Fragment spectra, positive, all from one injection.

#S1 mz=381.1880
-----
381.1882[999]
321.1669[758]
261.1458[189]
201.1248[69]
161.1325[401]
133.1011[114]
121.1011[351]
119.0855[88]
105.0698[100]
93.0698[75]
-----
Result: C18H30NaO7+; most likely C18H30O7 as [M+Na]+. No structure assigned. Eluted at 4.9 min.
Peak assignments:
93.0698 C7H9+
105.0698 C8H9+
119.0855 C9H11+
121.1011 C9H13+
161.1325 C12H17+
201.1248 C12H18NaO+
261.1458 C14H22NaO3+
321.1669 C16H26NaO5+
381.1882 C18H30NaO7+ (precursor)

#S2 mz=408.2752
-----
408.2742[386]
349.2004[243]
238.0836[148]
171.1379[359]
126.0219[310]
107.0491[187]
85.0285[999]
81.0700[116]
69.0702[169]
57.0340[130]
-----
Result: [M+H]+ of CAR 16:4;O, C23H37NO5 (rule-based lipid annotation). Eluted at 5.2 min.
Peak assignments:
57.0340 C3H5O+
69.0702 C5H9+
81.0700 C6H9+
85.0285 C4H5O2+
107.0491 C7H7O+
171.1379 C10H19O2+
238.0836 C12H14O5+•
349.2004 C20H29O5+
408.2742 C23H38NO5+ (precursor)

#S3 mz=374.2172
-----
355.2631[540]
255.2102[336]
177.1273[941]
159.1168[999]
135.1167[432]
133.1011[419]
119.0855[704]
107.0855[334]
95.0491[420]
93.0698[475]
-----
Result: C18H32NO7+; most likely C18H28O7 as [M+NH4]+. No structure assigned. Eluted at 4.7 min.
Peak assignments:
93.0698 C7H9+
95.0491 C6H7O+
107.0855 C8H11+
119.0855 C9H11+
135.1167 C10H15+
159.1168 C12H15+
177.1273 C12H17O+

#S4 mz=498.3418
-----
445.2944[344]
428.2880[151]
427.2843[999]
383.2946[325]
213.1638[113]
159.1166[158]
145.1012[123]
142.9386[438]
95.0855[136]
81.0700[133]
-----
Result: C27H48NO7+; most likely C27H44O7 as [M+NH4]+. No structure assigned. Eluted at 5.0 min.
Peak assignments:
81.0700 C6H9+
95.0855 C7H11+
145.1012 C11H13+
159.1166 C12H15+
213.1638 C16H21+
383.2946 C26H39O2+
427.2843 C27H39O4+
445.2944 C27H41O5+
Possible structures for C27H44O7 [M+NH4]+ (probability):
CC(CCCC(C(=O)O)C(=O)O)C1CCC2C3C(O)CC4CC(O)CCC4(C)C3CC(O)C12C (in silico) (13%)
not listed (87%)

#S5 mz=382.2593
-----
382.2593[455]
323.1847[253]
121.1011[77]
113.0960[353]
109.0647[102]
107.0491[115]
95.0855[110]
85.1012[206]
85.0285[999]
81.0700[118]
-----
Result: acylcarnitine; CAR 14:3;O; C21H35NO5; [M+H]+. Only the carbons, unsaturation and extra oxygens of the chain are known. Eluted at 4.7 min.
Peak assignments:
81.0700 C6H9+
85.0285 C4H5O2+
85.1012 C6H13+
95.0855 C7H11+
107.0491 C7H7O+
109.0647 C7H9O+
113.0960 C7H13O+
121.1011 C9H13+
323.1847 C18H27O5+
382.2593 C21H36NO5+ (precursor)

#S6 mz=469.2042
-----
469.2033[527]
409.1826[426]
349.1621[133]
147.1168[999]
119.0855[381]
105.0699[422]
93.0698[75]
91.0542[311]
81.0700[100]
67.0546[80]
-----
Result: C21H34NaO10+; most likely C21H34O10 as [M+Na]+. No structure assigned. Eluted at 5.1 min.
Peak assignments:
67.0546 C5H7+
81.0700 C6H9+
91.0542 C7H7+
93.0698 C7H9+
105.0699 C8H9+
119.0855 C9H11+
147.1168 C11H15+
349.1621 C17H26NaO6+
409.1826 C19H30NaO8+
469.2033 C21H34NaO10+ (precursor)

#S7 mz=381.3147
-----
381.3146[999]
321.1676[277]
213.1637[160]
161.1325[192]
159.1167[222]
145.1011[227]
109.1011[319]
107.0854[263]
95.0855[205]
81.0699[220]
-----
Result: The ion is C27H41O+. Eluted at 5.1 min.
Peak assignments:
81.0699 C6H9+
95.0855 C7H11+
107.0854 C8H11+
109.1011 C8H13+
145.1011 C11H13+
159.1167 C12H15+
161.1325 C12H17+
213.1637 C16H21+
381.3146 C27H41O+ (precursor)

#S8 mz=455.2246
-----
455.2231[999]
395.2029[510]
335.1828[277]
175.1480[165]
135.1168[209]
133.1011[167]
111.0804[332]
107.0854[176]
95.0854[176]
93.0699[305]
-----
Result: C21H36NaO9+; most likely C21H36O9 as [M+Na]+. No structure assigned. Eluted at 4.9 min.
Peak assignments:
93.0699 C7H9+
95.0854 C7H11+
107.0854 C8H11+
111.0804 C7H11O+
135.1168 C10H15+
175.1480 C13H19+
335.1828 C17H28NaO5+
395.2029 C19H32NaO7+
455.2231 C21H36NaO9+ (precursor)

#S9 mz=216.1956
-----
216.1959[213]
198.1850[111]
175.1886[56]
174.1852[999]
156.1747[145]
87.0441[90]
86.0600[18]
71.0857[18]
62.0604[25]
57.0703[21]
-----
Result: The ion is C12H26NO2+. Eluted at 4.7 min.
Peak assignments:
87.0441 C4H7O2+
156.1747 C10H22N+
174.1852 C10H24NO+
198.1850 C12H24NO+
216.1959 C12H26NO2+ (precursor)

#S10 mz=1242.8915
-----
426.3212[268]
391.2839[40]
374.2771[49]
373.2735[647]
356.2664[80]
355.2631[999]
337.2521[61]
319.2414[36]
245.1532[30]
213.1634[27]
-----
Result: No annotation. Eluted at 4.9 min.

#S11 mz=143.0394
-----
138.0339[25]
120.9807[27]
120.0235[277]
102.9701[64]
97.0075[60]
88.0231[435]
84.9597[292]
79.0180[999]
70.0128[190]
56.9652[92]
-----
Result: Unassigned. Eluted at 4.8 min.

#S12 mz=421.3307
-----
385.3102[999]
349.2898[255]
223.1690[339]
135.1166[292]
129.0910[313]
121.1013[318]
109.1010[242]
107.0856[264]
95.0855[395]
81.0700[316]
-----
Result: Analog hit: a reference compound | CC1CCC2(CO)C(C(=O)O)=CCCC2C1(C)CCC(CO)CCO | [M+H-H2O]+ | delta +84.0939 | +C6H12. (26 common, 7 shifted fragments) Ion formula C26H45O4+. The formula is firmer than the structure. Eluted at 4.8 min.
Peak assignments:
81.0700 C6H9+
95.0855 C7H11+
107.0856 C8H11+
109.1010 C8H13+
121.1013 C9H13+
135.1166 C10H15+
349.2898 C26H37+
385.3102 C26H41O2+

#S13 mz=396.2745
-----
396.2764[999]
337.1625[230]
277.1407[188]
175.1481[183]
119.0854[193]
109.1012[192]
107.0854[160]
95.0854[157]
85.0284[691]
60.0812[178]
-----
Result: Lipid: CAR 15:3;O (C22H37NO5, [M+H]+). The places of the oxygens and of any double bond are not determined. Eluted at 4.7 min.
Peak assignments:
60.0812 C3H10N+
85.0284 C4H5O2+
95.0854 C7H11+
107.0854 C8H11+
109.1012 C8H13+
119.0854 C9H11+
175.1481 C13H19+
396.2764 C22H38NO5+ (precursor)

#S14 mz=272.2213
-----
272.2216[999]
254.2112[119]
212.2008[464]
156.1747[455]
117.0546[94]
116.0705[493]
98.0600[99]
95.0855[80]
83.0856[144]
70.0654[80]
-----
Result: The ion is C15H30NO3+. Eluted at 5.1 min.
Peak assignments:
70.0654 C4H8N+
83.0856 C6H11+
95.0855 C7H11+
98.0600 C5H8NO+
116.0705 C5H10NO2+
117.0546 C5H9O3+
156.1747 C10H22N+
212.2008 C13H26NO+
254.2112 C15H28NO2+
272.2216 C15H30NO3+ (precursor)

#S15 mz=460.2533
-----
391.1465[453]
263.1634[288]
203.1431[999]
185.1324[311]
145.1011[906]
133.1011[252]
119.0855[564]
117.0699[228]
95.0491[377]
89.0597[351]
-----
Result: C22H38NO9+; most likely C22H34O9 as [M+NH4]+. No structure assigned. Eluted at 5.1 min.
Peak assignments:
89.0597 C4H9O2+
95.0491 C6H7O+
117.0699 C9H9+
119.0855 C9H11+
145.1011 C11H13+
185.1324 C14H17+
203.1431 C14H19O+
263.1634 C16H23O3+

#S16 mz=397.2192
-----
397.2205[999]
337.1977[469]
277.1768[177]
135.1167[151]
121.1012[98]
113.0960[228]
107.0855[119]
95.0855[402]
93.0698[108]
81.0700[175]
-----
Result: C19H34NaO7+; most likely C19H34O7 as [M+Na]+. No structure assigned. Eluted at 5.1 min.
Peak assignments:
81.0700 C6H9+
93.0698 C7H9+
95.0855 C7H11+
107.0855 C8H11+
113.0960 C7H13O+
121.1012 C9H13+
135.1167 C10H15+
277.1768 C15H26NaO3+
337.1977 C17H30NaO5+
397.2205 C19H34NaO7+ (precursor)

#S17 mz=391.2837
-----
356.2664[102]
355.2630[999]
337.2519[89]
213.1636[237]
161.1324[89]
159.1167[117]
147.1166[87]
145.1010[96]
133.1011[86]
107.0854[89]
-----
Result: Neutral formula C24H40O5 ([M+H-H2O]+); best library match cholic acid, SMILES CC(CCC(=O)O)C1CCC2C3C(O)CC4CC(O)CCC4(C)C3CC(O)C12C. Alternative with the same formula: 1,3,12-Trihydroxycholan-24-oic acid (CC(CCC(=O)O)C1CCC2C3CCC4CC(O)CC(O)C4(C)C3CC(O)C12C). Eluted at 4.9 min.
Peak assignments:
107.0854 C8H11+
145.1010 C11H13+
147.1166 C11H15+
159.1167 C12H15+
161.1324 C12H17+
213.1636 C16H21+
337.2519 C24H33O+
355.2630 C24H35O2+

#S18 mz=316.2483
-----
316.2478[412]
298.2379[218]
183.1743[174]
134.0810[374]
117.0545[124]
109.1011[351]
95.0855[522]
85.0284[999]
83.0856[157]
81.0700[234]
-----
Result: Lipid: CAR 10:0 (C17H33NO4, [M+H]+). Eluted at 4.7 min.
Peak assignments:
81.0700 C6H9+
83.0856 C6H11+
85.0284 C4H5O2+
95.0855 C7H11+
109.1011 C8H13+
117.0545 C5H9O3+
134.0810 C5H12NO3+
183.1743 C12H23O+
298.2379 C17H32NO3+
316.2478 C17H34NO4+ (precursor)

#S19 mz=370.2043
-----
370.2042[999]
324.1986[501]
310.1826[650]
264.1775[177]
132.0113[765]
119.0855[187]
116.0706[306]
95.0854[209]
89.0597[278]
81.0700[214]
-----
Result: C19H32NO4S+; most likely C19H31NO4S as [M+H]+. No structure assigned. Eluted at 5.1 min.
Peak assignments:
81.0700 C6H9+
95.0854 C7H11+
116.0706 C5H10NO2+
119.0855 C9H11+
132.0113 C4H6NO2S+
264.1775 C16H26NS+
310.1826 C17H28NO2S+
324.1986 C18H30NO2S+
370.2042 C19H32NO4S+ (precursor)

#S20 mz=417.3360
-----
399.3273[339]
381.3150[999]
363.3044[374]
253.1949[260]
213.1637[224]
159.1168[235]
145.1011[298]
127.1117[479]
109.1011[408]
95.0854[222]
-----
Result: The ion is C27H45O3+. Eluted at 5.0 min.
Peak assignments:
95.0854 C7H11+
109.1011 C8H13+
127.1117 C8H15O+
145.1011 C11H13+
159.1168 C12H15+
213.1637 C16H21+
363.3044 C27H39+
381.3150 C27H41O+
399.3273 C27H43O2+

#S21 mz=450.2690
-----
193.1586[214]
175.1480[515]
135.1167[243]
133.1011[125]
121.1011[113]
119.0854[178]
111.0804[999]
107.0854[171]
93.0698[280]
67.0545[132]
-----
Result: C21H40NO9+; most likely C21H36O9 as [M+NH4]+. No structure assigned. Likely class: Carboxylic acids and derivatives. Eluted at 5.0 min.
Peak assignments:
67.0545 C5H7+
93.0698 C7H9+
107.0854 C8H11+
111.0804 C7H11O+
119.0854 C9H11+
121.1011 C9H13+
135.1167 C10H15+
175.1480 C13H19+
193.1586 C13H21O+

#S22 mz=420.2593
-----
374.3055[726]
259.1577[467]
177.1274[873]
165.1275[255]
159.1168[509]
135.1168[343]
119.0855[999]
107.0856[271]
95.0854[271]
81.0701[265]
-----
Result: C20H38NO8+; most likely C20H34O8 as [M+NH4]+. No structure assigned. Eluted at 5.0 min.
Peak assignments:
81.0701 C6H9+
95.0854 C7H11+
107.0856 C8H11+
119.0855 C9H11+
135.1168 C10H15+
159.1168 C12H15+
165.1275 C11H17O+
177.1274 C12H17O+

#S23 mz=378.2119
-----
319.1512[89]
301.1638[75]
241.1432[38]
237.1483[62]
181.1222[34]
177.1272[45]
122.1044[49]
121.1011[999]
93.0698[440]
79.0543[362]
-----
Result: C17H32NO8+; most likely C17H28O8 as [M+NH4]+. No structure assigned. Eluted at 4.8 min.
Peak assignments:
79.0543 C6H7+
93.0698 C7H9+
121.1011 C9H13+
177.1272 C12H17O+
237.1483 C14H21O3+
301.1638 C15H25O6+
Possible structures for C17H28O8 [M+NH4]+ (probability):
4,6,8-triacetyloxynonan-2-yl acetate, CC(=O)OC(C)CC(CC(CC(C)OC(C)=O)OC(C)=O)OC(C)=O (21%)
[5-acetyloxy-3,3-bis(2-acetyloxyethyl)pentyl] acetate, CC(=O)OCCC(CCOC(C)=O)(CCOC(C)=O)CCOC(C)=O (14%)
[(2R,3R,4R,5S)-3,4,5-triacetyloxynonan-2-yl] acetate, CCCCC(OC(C)=O)C(OC(C)=O)C(OC(C)=O)C(C)OC(C)=O (6%)
not listed (59%)

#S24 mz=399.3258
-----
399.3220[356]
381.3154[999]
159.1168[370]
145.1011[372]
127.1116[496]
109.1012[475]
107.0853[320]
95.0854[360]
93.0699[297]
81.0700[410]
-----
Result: The ion is C27H43O2+. Eluted at 5.0 min.
Peak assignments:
81.0700 C6H9+
93.0699 C7H9+
95.0854 C7H11+
107.0853 C8H11+
109.1012 C8H13+
127.1116 C8H15O+
145.1011 C11H13+
159.1168 C12H15+
381.3154 C27H41O+
399.3220 C27H43O2+ (precursor)

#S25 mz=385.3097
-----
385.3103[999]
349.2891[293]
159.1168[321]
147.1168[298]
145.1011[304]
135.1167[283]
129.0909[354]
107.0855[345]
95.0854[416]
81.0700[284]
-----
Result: Level 3: related to the [M+H-H2O]+ ion of 24-oxocholesterol (LMST01010133), CC(C)C(=O)CCC(C)C1CCC2C3CC=C4CC(O)CCC4(C)C3CCC12C, with +O -CH2 (+1.9793 Da). 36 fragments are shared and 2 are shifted. That gives C26H41O2+. Treat the relationship as a lead only. Eluted at 4.8 min.
Peak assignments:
81.0700 C6H9+
95.0854 C7H11+
107.0855 C8H11+
129.0909 C7H13O2+
135.1167 C10H15+
145.1011 C11H13+
147.1168 C11H15+
159.1168 C12H15+
385.3103 C26H41O2+ (precursor)

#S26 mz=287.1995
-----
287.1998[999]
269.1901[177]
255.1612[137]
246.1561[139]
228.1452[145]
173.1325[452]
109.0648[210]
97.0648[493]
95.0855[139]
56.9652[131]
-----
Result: C19H27O2+; most likely C19H26O2 as [M+H]+. No structure assigned. Eluted at 5.0 min.
Peak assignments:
95.0855 C7H11+
97.0648 C6H9O+
109.0648 C7H9O+
173.1325 C13H17+
269.1901 C19H25O+
287.1998 C19H27O2+ (precursor)
Possible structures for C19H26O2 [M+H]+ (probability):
CC12CCC3C(CCC4=CC(=O)CCC43C)C1=CCC2O (45%)
CC1CC2=CC(=O)CCC2C2CCC3(C)C(=O)CCC3C12 (5%)
CC1CC2C(CCC3(C)C(=O)CCC23)C2CCC(=O)C=C12 (4%)
not listed (46%)

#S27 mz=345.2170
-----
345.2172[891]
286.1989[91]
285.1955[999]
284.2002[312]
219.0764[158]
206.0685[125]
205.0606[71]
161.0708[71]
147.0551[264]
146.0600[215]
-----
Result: C20H29N2O3+; most likely C20H28N2O3 as [M+H]+. No structure assigned. Eluted at 5.2 min.
Peak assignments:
146.0600 C9H8NO+
147.0551 C8H7N2O+
161.0708 C9H9N2O+
205.0606 C10H9N2O3+
206.0685 C10H10N2O3+•
219.0764 C11H11N2O3+
284.2002 C19H26NO+
285.1955 C18H25N2O+
345.2172 C20H29N2O3+ (precursor)

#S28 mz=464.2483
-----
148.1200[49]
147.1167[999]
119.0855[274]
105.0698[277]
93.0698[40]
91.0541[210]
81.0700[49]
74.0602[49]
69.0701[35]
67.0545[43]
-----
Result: C21H38NO10+; most likely C21H34O10 as [M+NH4]+. No structure assigned. Likely class: Carboxylic acids and derivatives. Eluted at 5.1 min.
Peak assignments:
67.0545 C5H7+
81.0700 C6H9+
91.0541 C7H7+
105.0698 C8H9+
119.0855 C9H11+
147.1167 C11H15+

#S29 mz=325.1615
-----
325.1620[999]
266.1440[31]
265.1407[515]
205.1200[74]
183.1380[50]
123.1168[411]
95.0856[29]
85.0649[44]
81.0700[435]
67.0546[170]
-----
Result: C15H26NaO6+; most likely C15H26O6 as [M+Na]+. No structure assigned. Likely class: Carboxylic acids and derivatives. Eluted at 5.1 min.
Peak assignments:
67.0546 C5H7+
81.0700 C6H9+
85.0649 C5H9O+
95.0856 C7H11+
123.1168 C9H15+
183.1380 C11H19O2+
205.1200 C11H18NaO2+
265.1407 C13H22NaO4+
325.1620 C15H26NaO6+ (precursor)
Possible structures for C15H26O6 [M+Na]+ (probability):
(3,6-diacetyloxy-2,4-dimethylheptyl) acetate, CC(=O)OCC(C)C(OC(C)=O)C(C)CC(C)OC(C)=O (5%)
[(3R,4S,6R)-4,6-diacetyloxy-7-methyloctan-3-yl] acetate, CCC(OC(C)=O)C(CC(OC(C)=O)C(C)C)OC(C)=O (4%)
CCCCCC(OC(C)=O)C(CCOC(C)=O)OC(C)=O (in silico) (3%)
not listed (88%)

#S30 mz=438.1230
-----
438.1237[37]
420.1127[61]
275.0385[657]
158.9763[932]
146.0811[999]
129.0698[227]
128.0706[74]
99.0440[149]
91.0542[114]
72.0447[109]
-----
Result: C22H26Cl2NO4+; most likely C22H25Cl2NO4 as [M+H]+. No structure assigned. Eluted at 5.0 min.
Peak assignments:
72.0447 C3H6NO+
91.0542 C7H7+
99.0440 C5H7O2+
128.0706 C6H10NO2+
129.0698 C10H9+
146.0811 C6H12NO3+
158.9763 C7H5Cl2+
275.0385 C16H13Cl2+
420.1127 C22H24Cl2NO3+
438.1237 C22H26Cl2NO4+ (precursor)

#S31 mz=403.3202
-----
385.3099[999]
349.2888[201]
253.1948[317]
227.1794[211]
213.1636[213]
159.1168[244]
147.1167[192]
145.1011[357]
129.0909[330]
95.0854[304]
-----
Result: The ion is C26H43O3+. Eluted at 4.8 min.
Peak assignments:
95.0854 C7H11+
129.0909 C7H13O2+
145.1011 C11H13+
147.1167 C11H15+
159.1168 C12H15+
213.1636 C16H21+
227.1794 C17H23+
349.2888 C26H37+
385.3099 C26H41O2+

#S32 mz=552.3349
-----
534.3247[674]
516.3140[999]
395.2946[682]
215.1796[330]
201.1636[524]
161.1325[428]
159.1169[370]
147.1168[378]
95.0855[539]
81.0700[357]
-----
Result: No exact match. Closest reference: Cys-UDCA, CC(CCC(=O)NC(CS)C(=O)O)C1CCC2C3C(O)CC4CC(O)CCC4(C)C3CCC12C ([M+H]+ 496.3091), shifted by +56.0262 (+C3H4O). 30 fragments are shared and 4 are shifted. Likely C30H49NO6S, observed as [M+H]+. The link is tentative. Eluted at 5.1 min.
Peak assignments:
81.0700 C6H9+
95.0855 C7H11+
147.1168 C11H15+
159.1169 C12H15+
161.1325 C12H17+
201.1636 C15H21+
215.1796 C16H23+
395.2946 C27H39O2+
516.3140 C30H46NO4S+

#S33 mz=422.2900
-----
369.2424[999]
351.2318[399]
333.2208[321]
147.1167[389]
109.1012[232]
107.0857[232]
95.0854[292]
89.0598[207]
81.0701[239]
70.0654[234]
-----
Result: The ion is C24H40NO5+. Eluted at 4.7 min.
Peak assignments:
81.0701 C6H9+
95.0854 C7H11+
107.0857 C8H11+
109.1012 C8H13+
147.1167 C11H15+
333.2208 C24H29O+
351.2318 C24H31O2+
369.2424 C24H33O3+

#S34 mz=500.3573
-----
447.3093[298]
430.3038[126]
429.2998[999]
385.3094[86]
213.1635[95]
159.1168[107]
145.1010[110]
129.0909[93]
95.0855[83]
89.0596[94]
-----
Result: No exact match. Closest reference: trihydroxycholestanoic acid, CC(CCCC(C)C1CCC2C3C(O)CC4CC(O)CCC4(C)C3CC(O)C12C)C(=O)O ([M+NH4]+ 468.3684), shifted by +31.9898 (+O2). (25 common, 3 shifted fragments) So [M+NH4]+ of C27H46O7. Reads as two more oxygens. The scaffold is a hypothesis. Eluted at 4.8 min.
Peak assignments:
95.0855 C7H11+
129.0909 C7H13O2+
145.1010 C11H13+
159.1168 C12H15+
213.1635 C16H21+
429.2998 C27H41O4+
447.3093 C27H43O5+

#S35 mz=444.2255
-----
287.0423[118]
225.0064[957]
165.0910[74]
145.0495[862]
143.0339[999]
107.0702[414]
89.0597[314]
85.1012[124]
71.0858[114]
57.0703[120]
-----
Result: C18H38NO9S+; most likely C18H34O9S as [M+NH4]+. No structure assigned. Eluted at 5.1 min.
Peak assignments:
57.0703 C4H9+
71.0858 C5H11+
85.1012 C6H13+
89.0597 C4H9O2+
107.0702 C4H11O3+
143.0339 C6H7O4+
145.0495 C6H9O4+
165.0910 C10H13O2+
225.0064 C6H9O7S+
287.0423 C8H15O9S+
Possible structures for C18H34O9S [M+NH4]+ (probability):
CCCCCCCCCCOCCOCCOC(=O)CC(C(=O)O)S(=O)(=O)O (in silico) (8%)
CCCCCCCCCCOCCOCCOC(=O)C(CC(=O)O)S(=O)(=O)O (in silico) (5%)
not listed (87%)

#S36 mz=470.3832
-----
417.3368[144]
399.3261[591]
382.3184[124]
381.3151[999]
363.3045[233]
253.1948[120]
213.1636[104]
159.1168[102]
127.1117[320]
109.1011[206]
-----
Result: C27H52NO5+; most likely C27H48O5 as [M+NH4]+. No structure assigned. Eluted at 5.0 min.
Peak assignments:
109.1011 C8H13+
127.1117 C8H15O+
159.1168 C12H15+
213.1636 C16H21+
253.1948 C19H25+
381.3151 C27H41O+
399.3261 C27H43O2+
417.3368 C27H45O3+
Possible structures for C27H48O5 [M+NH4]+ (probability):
5beta-Bufol, CC(CCCC(C)(O)CO)C1CCC2C3C(O)CC4CC(O)CCC4(C)C3CC(O)C12C (14%)
5b-Cholestane-3a,7a,12a,24,25-pentol, CC(CCC(O)C(C)(C)O)C1CCC2C3C(O)CC4CC(O)CCC4(C)C3CC(O)C12C (8%)
5b-Cholestane-3a,7a,12a,23R,25-pentol, CC(CC(O)CC(C)(C)O)C1CCC2C3C(O)CC4CC(O)CCC4(C)C3CC(O)C12C (5%)
5beta-cholestane-3alpha,7alpha,12alpha,24,26-pentol, CC(CO)C(O)CCC(C)C1CCC2C3C(O)CC4CC(O)CCC4(C)C3CC(O)C12C (4%)
not listed (69%)

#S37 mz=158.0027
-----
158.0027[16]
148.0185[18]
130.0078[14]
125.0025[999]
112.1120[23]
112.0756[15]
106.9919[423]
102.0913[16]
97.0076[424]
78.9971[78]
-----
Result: Unassigned. Eluted at 5.0 min.

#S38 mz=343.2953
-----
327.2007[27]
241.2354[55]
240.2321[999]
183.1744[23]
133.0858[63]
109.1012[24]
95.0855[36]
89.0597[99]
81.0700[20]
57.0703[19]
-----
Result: C19H39N2O3, [M]+: Lauramidopropyl betaine or an isomer (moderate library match). CCCCCCCCCCCC(=O)NCCC[N+](C)(C)CC(=O)O Branching and double-bond position are not determined by this spectrum. Eluted at 5.1 min.
Peak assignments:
57.0703 C4H9+
95.0855 C7H11+
109.1012 C8H13+
240.2321 C15H30NO+

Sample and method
Organism or sample type: Homo sapiens
Instrument: Q Exactive
Study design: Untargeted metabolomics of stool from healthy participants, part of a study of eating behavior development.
Run details: clinical group: healthy; material: stool; method: C18 RP-UHPLC, Q Exactive, positive mode; extract: ethanol-water (9:1)
Project: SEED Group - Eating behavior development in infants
Keywords: Metabolomics
Accession: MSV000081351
